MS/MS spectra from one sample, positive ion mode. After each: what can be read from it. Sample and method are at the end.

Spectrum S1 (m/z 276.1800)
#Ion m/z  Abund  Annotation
88.0394  130  C3H6NO2+ (C10H20O3 lost)
121.1010  49  C9H13+ (C4H13NO5 lost)
166.1226  121  C10H16NO+ (C3H10O4 lost)
182.1539  147  C11H20NO+ (C2H6O4 lost)
184.1332  1000  C10H18NO2+ (C3H8O3 lost)
185.1360  45
191.1066  58  C12H15O2+ (CH11NO3 lost)
198.1486  88  C11H20NO2+ (C2H6O3 lost)
208.1337  128  C12H18NO2+ (CH8O3 lost)
214.1808  79  C12H24NO2+ (CH2O3 lost)
216.1593  129  C11H22NO3+ (C2H4O2 lost)
240.1593  173  C13H22NO3+ (2 H2O lost)
244.1554  48
276.1802  444  C13H26NO5+ precursor
ID: C13H26NO5+; most likely C13H25NO5 as [M+H]+. No structure assigned. Eluted at 2.9 min.

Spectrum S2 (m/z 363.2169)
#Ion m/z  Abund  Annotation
81.0700  67  C6H9+
91.0541  61  C7H7+
93.0700  65  C7H9+
95.0856  64  C7H11+
105.0699  143  C8H9+
119.0855  72  C9H11+
147.1165  247  C11H15+
151.0752  78  C9H11O2+
175.1117  1000  C12H15O+ (C9H16O4 lost)
193.1224  211  C12H17O2+ (C9H14O3 lost)
327.1960  67  C21H27O3+ (2 H2O lost)
345.2063  647  C21H29O4+ (H2O lost)
346.2106  115
363.2169  282  C21H31O5+ precursor
ID: Composition C21H31O5+; not identified further. Eluted at 3.7 min.

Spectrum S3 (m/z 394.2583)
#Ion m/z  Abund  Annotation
81.0700  71  C6H9+
209.1322  92  C16H17+ (C6H19NO5 lost)
211.1118  273  C15H15O+ (C7H21NO4 lost)
249.1636  87  C19H21+ (C3H15NO5 lost)
267.1741  1000  C19H23O+ (C3H13NO4 lost)
268.1773  129
285.1844  306  C19H25O2+ (C3H11NO3 lost)
313.1787  178  C20H25O3+ (C2H11NO2 lost)
331.1905  628  C20H27O4+ (C2H9NO lost)
332.1936  77
341.2473  309
353.1722  67
359.2586  80
376.2506  90
ID: Composition C22H36NO5+; not identified further. Eluted at 4.0 min.

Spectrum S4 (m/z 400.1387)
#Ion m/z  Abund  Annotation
70.0654  55  C4H8N+
71.0859  45  C5H11+
72.0812  57  C4H10N+
81.0701  36
116.0705  321  C5H10NO2+
121.0645  36
129.0547  28
165.0181  399  C8H5O4+
183.0288  452  C8H7O5+
224.8568  25
260.0231  26
285.0752  1000  C16H13O5+ (C5H9NO2 lost)
304.7250  24
345.1518  24
ID: Composition C21H22NO7+; not identified further. Eluted at 3.2 min.

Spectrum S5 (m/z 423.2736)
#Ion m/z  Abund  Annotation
95.0855  241  C7H11+
211.1478  287  C16H19+
225.1635  174
229.1591  252  C16H21O+ (C8H18O5 lost)
235.1474  182
305.2262  177  C23H29+ (CH10O6 lost)
323.2364  245  C23H31O+ (CH8O5 lost)
333.2204  241  C24H29O+ (H10O5 lost)
351.2319  1000  C24H31O2+ (H8O4 lost)
352.2345  173
369.2427  987  C24H33O3+ (3 H2O lost)
370.2460  177
387.2527  374  C24H35O4+ (2 H2O lost)
405.2646  351  C24H37O5+ (H2O lost)
ID: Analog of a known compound (CCC(CO)OC(=O)CCC(C)C1CCC2C3C(=O)CC4CC(O)CCC4(C)C3CC(=O)C12C); mass difference -54.0470, -C4H6. Formula C24H38O6, [M+H]+. The scaffold is a hypothesis. Eluted at 4.1 min.

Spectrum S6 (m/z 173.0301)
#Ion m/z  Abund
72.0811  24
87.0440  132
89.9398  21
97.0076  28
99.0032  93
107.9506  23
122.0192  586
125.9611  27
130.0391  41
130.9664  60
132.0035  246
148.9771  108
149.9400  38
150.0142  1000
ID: Unknown. Eluted at 3.7 min.

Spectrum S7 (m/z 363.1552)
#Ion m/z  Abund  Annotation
57.0704  43  C4H9+
124.0759  56  C7H10NO+
149.0234  46  C8H5O3+
152.0706  436  C8H10NO2+
166.0863  475  C9H12NO2+ (C9H11NO4 lost)
194.0811  1000  C10H12NO3+ (C8H11NO3 lost)
195.0841  85
204.0316  44
265.1572  24
275.1392  86  C15H19N2O3+ (C3H4O3 lost)
303.1337  117  C16H19N2O4+ (C2H4O2 lost)
317.1492  53  C17H21N2O4+ (CH2O2 lost)
345.1454  103  C18H21N2O5+ (H2O lost)
363.1538  96  C18H23N2O6+ precursor
ID: Tentative composition C18H23N2O6+. Eluted at 2.9 min.

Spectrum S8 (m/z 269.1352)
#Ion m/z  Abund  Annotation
71.0493  61  C4H7O+ (C8H15NaO4 lost)
81.0699  45  C6H9+ (C6H13NaO5 lost)
93.0698  49  C7H9+ (C5H13NaO5 lost)
107.0851  44  C8H11+ (C4H11NaO5 lost)
109.1007  50  C8H13+ (C4H9NaO5 lost)
119.0855  123  C9H11+ (C3H11NaO5 lost)
135.1166  69  C10H15+ (C2H7NaO5 lost)
147.0803  48  C10H11O+ (C2H11NaO4 lost)
153.1275  72  C10H17O+ (C2H5NaO4 lost)
187.1480  50
205.1584  51
209.1144  172  C10H18NaO3+ (C2H4O2 lost)
233.1529  53
269.1353  1000  C12H22NaO5+ precursor
ID: C12H22NaO5+; most likely C12H22O5 as [M+Na]+. No structure assigned. This ion alone may not settle the call. Eluted at 3.4 min.

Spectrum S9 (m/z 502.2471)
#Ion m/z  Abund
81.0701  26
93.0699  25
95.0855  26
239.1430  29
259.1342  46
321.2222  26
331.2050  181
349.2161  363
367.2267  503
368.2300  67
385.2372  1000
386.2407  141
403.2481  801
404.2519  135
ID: Not annotated. Eluted at 3.7 min.

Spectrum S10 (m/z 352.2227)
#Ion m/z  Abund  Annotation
116.0710  51  C5H10NO2+
119.0853  47  C9H11+
124.0759  45  C7H10NO+
136.0754  55  C8H10NO+
138.0910  178  C8H12NO+
145.1007  44  C11H13+
149.0593  70  C9H9O2+
152.0705  249  C8H10NO2+
164.0706  1000  C9H10NO2+ (C9H20N2O2 lost)
166.0867  46  C9H12NO2+ (C9H18N2O2 lost)
182.0807  352  C9H12NO3+ (C9H18N2O lost)
223.7733  43
289.1540  61  C16H21N2O3+ (C2H9NO lost)
307.1641  95  C16H23N2O4+ (C2H7N lost)
ID: Tentative composition C18H30N3O4+. Eluted at 3.1 min.

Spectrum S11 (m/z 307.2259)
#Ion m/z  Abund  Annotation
81.0700  587  C6H9+
93.0699  200  C7H9+
95.0857  198  C7H11+
107.0855  248  C8H11+
135.1170  259  C10H15+ (C9H16O3 lost)
145.1011  206  C11H13+ (C8H18O3 lost)
159.1168  435  C12H15+ (C7H16O3 lost)
161.1327  225  C12H17+ (C7H14O3 lost)
171.1168  216
189.1272  232  C13H17O+ (C6H14O2 lost)
203.1795  531  C15H23+ (C4H8O3 lost)
227.1804  197  C17H23+ (C2H8O3 lost)
253.1948  1000  C19H25+ (3 H2O lost)
271.2048  855  C19H27O+ (2 H2O lost)
ID: C19H31O3+; most likely C19H30O3 as [M+H]+. No structure assigned. Eluted at 3.0 min.

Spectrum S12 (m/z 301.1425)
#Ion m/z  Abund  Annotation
69.0701  216  C5H9+
95.0855  96  C7H11+
107.0490  1000  C7H7O+ (C11H14O3 lost)
109.1010  111  C8H13+ (C10H8O4 lost)
123.0440  832  C7H7O2+ (C11H14O2 lost)
133.0648  223  C9H9O+ (C9H12O3 lost)
147.0804  96  C10H11O+ (C8H10O3 lost)
149.0592  439  C9H9O2+ (C9H12O2 lost)
159.0802  412  C11H11O+ (C7H10O3 lost)
163.0754  138  C10H11O2+ (C8H10O2 lost)
172.1695  225
175.0751  261  C11H11O2+ (C7H10O2 lost)
237.9077  99
283.1329  567  C18H19O3+ (H2O lost)
ID: Composition C18H21O4+; not identified further. Eluted at 3.1 min.

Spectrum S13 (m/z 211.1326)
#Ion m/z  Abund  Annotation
81.0700  578  C6H9+ (C6H10O3 lost)
88.9528  176
91.0541  255  C7H7+ (C5H12O3 lost)
97.0649  159  C6H9O+ (C6H10O2 lost)
105.0699  394  C8H9+ (C4H10O3 lost)
107.0855  145  C8H11+ (C4H8O3 lost)
119.0854  411  C9H11+ (C3H8O3 lost)
121.1012  287  C9H13+ (C3H6O3 lost)
123.1168  313  C9H15+ (C3H4O3 lost)
133.1012  159  C10H13+ (C2H6O3 lost)
147.1168  1000  C11H15+ (CH2O2 + H2O lost)
157.1011  273  C12H13+ (3 H2O lost)
165.1274  252  C11H17O+ (CH2O2 lost)
175.1118  260  C12H15O+ (2 H2O lost)
ID: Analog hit: FA 12:2;O2 | [M+H]+ | delta -18.0106 | -H2O. That gives C12H19O3+. Likely change: water lost: an anhydro form, or an in-source dehydration ion of the same compound. The formula is firmer than the structure. Eluted at 4.1 min.

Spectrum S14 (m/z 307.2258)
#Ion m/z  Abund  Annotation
81.0700  479  C6H9+
95.0855  184  C7H11+
107.0855  225  C8H11+
145.1007  251  C11H13+ (C8H18O3 lost)
157.1011  185  C12H13+ (C7H18O3 lost)
159.1166  438  C12H15+ (C7H16O3 lost)
171.1166  181
180.1019  174
181.1053  220
187.1484  198  C14H19+ (C5H12O3 lost)
189.1273  283  C13H17O+ (C6H14O2 lost)
197.1324  226
253.1947  1000  C19H25+ (3 H2O lost)
271.2056  860  C19H27O+ (2 H2O lost)
ID: C19H31O3+; most likely C19H30O3 as [M+H]+. No structure assigned. Eluted at 3.4 min.
Chance of each structure for C19H30O3 [M+H]+: 0.12 CC12CC(O)C3C(CCC4CC(O)CCC43C)C1CCC2=O; 0.12 Androstenetriol, CC12CCC(O)CC1=CCC1C2CCC2(C)C(O)C(O)CC12; 0.07 3beta,7alpha-dihydroxy-5alpha-androstan-17-one, CC12CCC3C(C(O)CC4CC(O)CCC43C)C1CCC2=O; 0.05 CC12CCC(O)CC1=CCC1C2CCC2(C)C(O)CC(O)C12; 0.04 CC12CCC3C(CC(O)C4CC(O)CCC43C)C1CCC2=O; 0.60 other

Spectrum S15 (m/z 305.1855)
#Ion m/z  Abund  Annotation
95.0854  85  C7H11+
108.0808  22
120.0806  22
124.0756  94  C7H10NO+ (C10H15NO2 lost)
138.0914  124  C8H12NO+ (C9H13NO2 lost)
166.0864  263  C9H12NO2+ (C8H13NO lost)
168.1022  24
180.1018  1000  C10H14NO2+ (C7H11NO lost)
181.1058  80
226.1442  22
245.1645  140  C15H21N2O+ (C2H4O2 lost)
254.1384  61
305.1854  79  C17H25N2O3+ precursor
ID: Composition C17H25N2O3+; not identified further. Eluted at 3.5 min.

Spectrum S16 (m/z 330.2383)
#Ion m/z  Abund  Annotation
86.0964  149  C5H12N+
100.1120  1000  C6H14N+
101.1155  33
213.1961  465  C12H25N2O+ (C4H7NO3 lost)
214.1996  33
217.1547  70  C10H21N2O3+ (C6H11NO lost)
241.1911  183  C13H25N2O2+ (C3H7NO2 lost)
ID: C16H32N3O4+; most likely C16H31N3O4 as [M+H]+. No structure assigned. Eluted at 3.2 min.

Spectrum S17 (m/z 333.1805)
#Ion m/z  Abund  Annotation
120.0808  63  C8H10N+
162.0910  43  C10H12NO+ (C8H13NO3 lost)
227.1173  45  C14H15N2O+ (C4H10O3 lost)
228.1261  51
243.1487  59  C15H19N2O+ (C3H6O3 lost)
245.1293  81  C14H17N2O2+ (C4H8O2 lost)
257.1646  1000  C16H21N2O+ (C2H4O3 lost)
258.1671  73
260.1514  63
269.1881  46
287.1979  44
301.1539  257  C17H21N2O3+ (CH4O lost)
302.1614  121  C17H22N2O3+•
333.1788  493  C18H25N2O4+ precursor
ID: C18H25N2O4+; most likely C18H24N2O4 as [M+H]+. No structure assigned. Eluted at 3.9 min.

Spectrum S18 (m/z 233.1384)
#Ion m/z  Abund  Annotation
67.0545  98  C5H7+ (C6H14O5 lost)
87.0442  253  C4H7O2+ (C7H14O3 lost)
91.0542  225  C7H7+ (C4H14O5 lost)
107.0856  225  C8H11+ (C3H10O5 lost)
109.1012  317  C8H13+ (C3H8O5 lost)
119.0858  94  C9H11+ (C2H10O5 lost)
133.1011  1000  C10H13+ (CH8O5 lost)
151.1117  781  C10H15O+ (CH6O4 lost)
161.0962  264  C11H13O+ (H8O4 lost)
169.1225  176  C10H17O2+ (CH2O2 + H2O lost)
179.1066  270  C11H15O2+ (3 H2O lost)
197.1166  90  C11H17O3+ (2 H2O lost)
210.9515  326
215.1277  352  C11H19O4+ (H2O lost)
ID: C11H21O5+; most likely C11H20O5 as [M+H]+. No structure assigned. Eluted at 3.2 min.
Chance of each structure for C11H20O5 [M+H]+: 0.46 3-hydroxyundecanedioic acid, O=C(O)CCCCCCCC(O)CC(=O)O; 0.54 other

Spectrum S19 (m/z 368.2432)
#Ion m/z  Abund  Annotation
131.0853  120  C10H11+
145.1013  145  C11H13+
159.1166  135  C12H15+
215.1796  313  C16H23+ (C4H11NO5 lost)
251.1802  451  C19H23+ (CH11NO5 lost)
261.0942  123
269.1891  122  C19H25O+ (CH9NO4 lost)
281.1201  143
297.1847  790  C20H25O2+ (H9NO3 lost)
304.1357  366
315.1953  1000  C20H27O3+ (2 H2O + NH3 lost)
322.1469  252
333.2041  538
350.1403  426
ID: C20H34NO5+; most likely C20H30O5 as [M+NH4]+. No structure assigned. Eluted at 3.5 min.

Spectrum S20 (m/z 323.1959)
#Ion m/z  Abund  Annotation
95.0854  62  C7H11+
108.0807  557  C7H10N+
124.0759  68  C7H10NO+ (C10H17NO3 lost)
138.0914  96  C8H12NO+ (C9H15NO3 lost)
150.0912  63  C9H12NO+ (C8H15NO3 lost)
156.1022  76  C8H14NO2+ (C9H13NO2 lost)
166.0863  221  C9H12NO2+ (C8H15NO2 lost)
168.1018  1000  C9H14NO2+ (C8H13NO2 lost)
169.1060  69
180.1018  615  C10H14NO2+ (C7H13NO2 lost)
181.1047  40
245.1641  89  C15H21N2O+ (C2H6O3 lost)
287.1999  48
305.1850  154  C17H25N2O3+ (H2O lost)
ID: Tentative composition C17H27N2O4+. Eluted at 3.4 min.

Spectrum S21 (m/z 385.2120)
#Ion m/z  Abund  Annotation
72.0810  418  C4H10N+
107.0490  167  C7H7O+
121.0647  72  C8H9O+
149.0597  204  C9H9O2+
219.1492  48  C13H19N2O+ (C9H10O3 lost)
220.1333  1000  C13H18NO2+ (C9H11NO2 lost)
221.1367  78
237.1596  682  C13H21N2O2+ (C9H8O2 lost)
238.1628  50
385.2122  211  C22H29N2O4+ precursor
ID: Composition C22H29N2O4+; not identified further. Eluted at 3.4 min.

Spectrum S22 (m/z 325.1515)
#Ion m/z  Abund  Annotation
146.0577  193  C7H9NNaO+ (C10H13NO2 lost)
163.0389  443  C9H7O3+ (C8H15N2Na lost)
170.0922  67
184.0736  40
202.0837  1000  C10H13NNaO2+ (C7H9NO lost)
203.0867  57
262.1190  54
325.1531  121  C17H22N2NaO3+ precursor
ID: Composition C17H22N2NaO3+; not identified further. This ion alone may not settle the call. Eluted at 3.2 min.

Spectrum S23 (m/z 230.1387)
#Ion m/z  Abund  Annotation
67.0545  41  C5H7+ (C6H13NO4 lost)
76.0396  53  C2H6NO2+ (C9H14O2 lost)
81.0700  184  C6H9+ (C5H11NO4 lost)
99.0805  1000  C6H11O+ (C5H9NO3 lost)
107.0856  39
109.1013  195  C8H13+ (C3H7NO4 lost)
121.1010  88  C9H13+ (C2H7NO4 lost)
156.0655  58  C7H10NO3+ (C4H10O lost)
166.1227  42  C10H16NO+ (CH2O2 + H2O lost)
167.1069  49  C10H15O2+ (CH5NO2 lost)
173.1172  41  C9H17O3+ (C2H3NO lost)
212.1281  109  C11H18NO3+ (H2O lost)
213.0436  40
230.1389  164  C11H20NO4+ precursor
ID: Composition C11H20NO4+; not identified further. Likely class: Carboxylic acids and derivatives. Eluted at 2.7 min.

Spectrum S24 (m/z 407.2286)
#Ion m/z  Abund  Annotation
86.0965  823  C5H12N+
120.0808  938  C8H10N+
121.0842  38
146.0576  71
157.1336  1000  C8H17N2O+
158.1375  39
185.1284  515  C9H17N2O2+
202.0837  397
203.0872  33
223.1078  637  C11H15N2O3+ (C9H16N2O2 lost)
224.1113  41
325.1518  228  C14H21N4O5+ (C6H10 lost)
326.1546  37
332.1970  29
ID: C20H31N4O5+; most likely C20H30N4O5 as [M+H]+. No structure assigned. Likely class: Polypeptides. Eluted at 3.3 min.
Chance of each structure for C20H30N4O5 [M+H]+: 0.12 CC(C)CC(NC(=O)C(C)N)C(=O)NC(Cc1ccccc1)C(=O)NCC(=O)O (in silico); 0.88 other

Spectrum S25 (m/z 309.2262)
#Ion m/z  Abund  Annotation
57.0339  84  C3H5O+
59.0496  1000  C3H7O+
69.0701  26
81.0700  40
93.0699  38
95.0855  31
109.0643  27
109.1011  32
117.0908  173  C6H13O2+ (C9H20O4 lost)
121.0645  30
135.0801  27
147.0440  104
273.1839  36
291.1953  56
ID: C15H33O6+; most likely C15H32O6 as [M+H]+. No structure assigned. Eluted at 3.4 min.
Chance of each structure for C15H32O6 [M+H]+: 0.28 PPG (5), CC(O)COC(C)COC(C)COC(C)COC(C)CO; 0.08 CC(O)COCC(C)OC(C)COCC(C)OC(C)CO; 0.04 CC(O)COC(C)COCC(C)OCC(C)OCC(C)O; 0.03 OCCCOCCCOCCCOCCCOCCCO; 0.57 other

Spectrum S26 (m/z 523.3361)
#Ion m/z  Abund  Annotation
70.0289  63  C3H4NO+
87.0553  333  C3H7N2O+
88.0394  158  C3H6NO2+
133.0608  1000  C4H9N2O3+
147.1175  54  C11H15+
159.1170  52  C12H15+
319.2419  80
337.2519  179
353.2483  53
355.2645  60  C24H35O2+ (C4H12N2O5 lost)
371.2570  67  C24H35O3+ (C4H12N2O4 lost)
452.2791  91  C28H38NO4+ (H9NO3 lost)
470.2924  95
487.3164  132  C28H43N2O5+ (2 H2O lost)
ID: C28H47N2O7+; most likely C28H46N2O7 as [M+H]+. No structure assigned. Eluted at 3.9 min.

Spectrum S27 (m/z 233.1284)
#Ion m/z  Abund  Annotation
84.9598  157
87.0442  122  C4H7O2+ (C9H10N2 lost)
130.0652  914  C9H8N+ (C4H9NO2 lost)
131.0689  41
132.0802  25
156.0809  1000  C11H10N+ (C2H7NO2 lost)
157.0838  101
174.0915  376  C11H12NO+ (C2H5NO lost)
191.1176  25
204.9338  28
210.9510  171
215.1187  73  C13H15N2O+ (H2O lost)
228.9613  42
233.1288  76  C13H17N2O2+ precursor
ID: Composition C13H17N2O2+; not identified further. Eluted at 2.8 min.
Chance of each structure for C13H16N2O2 [M+H]+: 0.15 N-acetyl-l-tryptophanol, CC(=O)NC(CO)Cc1c[nH]c2ccccc12; 0.85 other

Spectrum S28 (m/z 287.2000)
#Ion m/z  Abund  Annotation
93.0699  226  C7H9+ (C12H18O2 lost)
95.0856  286  C7H11+ (C12H16O2 lost)
107.0855  222  C8H11+ (C11H16O2 lost)
145.1014  429  C11H13+ (C8H14O2 lost)
147.1168  170  C11H15+ (C8H12O2 lost)
157.1013  237  C12H13+ (C7H14O2 lost)
159.1172  189  C12H15+ (C7H12O2 lost)
195.1176  149
209.1328  190  C16H17+ (C3H10O2 lost)
236.1554  223  C18H20+•
241.1951  250  C18H25+ (CH2O2 lost)
251.1795  520  C19H23+ (2 H2O lost)
269.1898  1000  C19H25O+ (H2O lost)
287.2005  830  C19H27O2+ precursor
ID: Composition C19H27O2+; not identified further. Eluted at 2.6 min.

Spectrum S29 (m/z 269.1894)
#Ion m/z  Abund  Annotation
93.0699  188  C7H9+ (C12H16O lost)
95.0856  330  C7H11+ (C12H14O lost)
105.0700  184  C8H9+ (C11H16O lost)
107.0854  241  C8H11+ (C11H14O lost)
131.0855  165  C10H11+ (C9H14O lost)
143.0852  521  C11H11+ (C8H14O lost)
145.1012  345  C11H13+ (C8H12O lost)
147.1165  277  C11H15+ (C8H10O lost)
155.0856  215  C12H11+ (C7H14O lost)
157.1015  219  C12H13+ (C7H12O lost)
215.1433  282  C15H19O+ (C4H6 lost)
241.1951  648  C18H25+ (CO lost)
251.1794  517  C19H23+ (H2O lost)
269.1902  1000  C19H25O+ precursor
ID: Composition C19H25O+; not identified further. Eluted at 3.2 min.

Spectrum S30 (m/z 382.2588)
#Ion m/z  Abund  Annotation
91.0542  77  C7H7+
94.0650  59  C6H8N+
116.0709  26  C5H10NO2+
121.0649  37  C8H9O+
212.1649  35  C12H22NO2+ (C9H14O3 lost)
226.1802  33  C13H24NO2+ (C8H12O3 lost)
230.1755  67  C12H24NO3+ (C9H12O2 lost)
244.1907  66  C13H26NO3+ (C8H10O2 lost)
301.1549  26
310.2165  27  C21H28NO+ (H8O4 lost)
328.2271  51  C21H30NO2+ (3 H2O lost)
346.2376  68  C21H32NO3+ (2 H2O lost)
364.2485  140  C21H34NO4+ (H2O lost)
382.2590  1000  C21H36NO5+ precursor
ID: C21H36NO5+; most likely C21H35NO5 as [M+H]+. No structure assigned. Eluted at 2.7 min.

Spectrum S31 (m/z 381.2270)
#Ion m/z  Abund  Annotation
91.0544  65  C7H7+
95.0855  52  C7H11+
105.0698  158  C8H9+
119.0853  76  C9H11+
147.1167  428  C11H15+
175.1117  1000  C12H15O+
176.1153  86
193.1223  842  C12H17O2+ (C9H16O4 lost)
263.1277  45  C15H19O4+ (C6H14O2 lost)
327.1960  59  C21H27O3+ (3 H2O lost)
345.2059  574  C21H29O4+ (2 H2O lost)
346.2098  65
363.2169  607  C21H31O5+ (H2O lost)
364.2180  72
ID: Composition C21H33O6+; not identified further. Eluted at 3.7 min.

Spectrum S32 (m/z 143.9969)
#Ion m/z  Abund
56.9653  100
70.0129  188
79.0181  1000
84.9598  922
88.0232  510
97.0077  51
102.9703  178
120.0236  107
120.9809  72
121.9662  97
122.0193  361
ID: Not annotated. Eluted at 2.8 min.

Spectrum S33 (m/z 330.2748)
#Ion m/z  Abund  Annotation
81.0700  24
86.0965  761  C5H12N+
98.0965  206  C6H12N+
115.1229  48  C6H15N2+
116.1070  1000  C6H14NO+
117.1103  30
133.1336  910  C6H17N2O+ (C11H19NO2 lost)
134.1374  34
170.1540  271  C10H20NO+ (C7H16N2O2 lost)
198.1487  68  C11H20NO2+ (C6H16N2O lost)
217.1916  20
246.2178  25
312.2640  42  C17H34N3O2+ (H2O lost)
330.2748  659  C17H36N3O3+ precursor
ID: C17H36N3O3+; most likely C17H35N3O3 as [M+H]+. No structure assigned. Likely class: Carboxylic acids and derivatives. Eluted at 2.8 min.

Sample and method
Organism or sample type: Mus musculus
Instrument: Q Exactive
Preparation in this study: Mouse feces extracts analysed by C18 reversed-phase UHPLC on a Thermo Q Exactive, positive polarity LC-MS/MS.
Run details: material: feces; medium: low-fat diet; genotype: wild type
Study: SEED - Fpr1
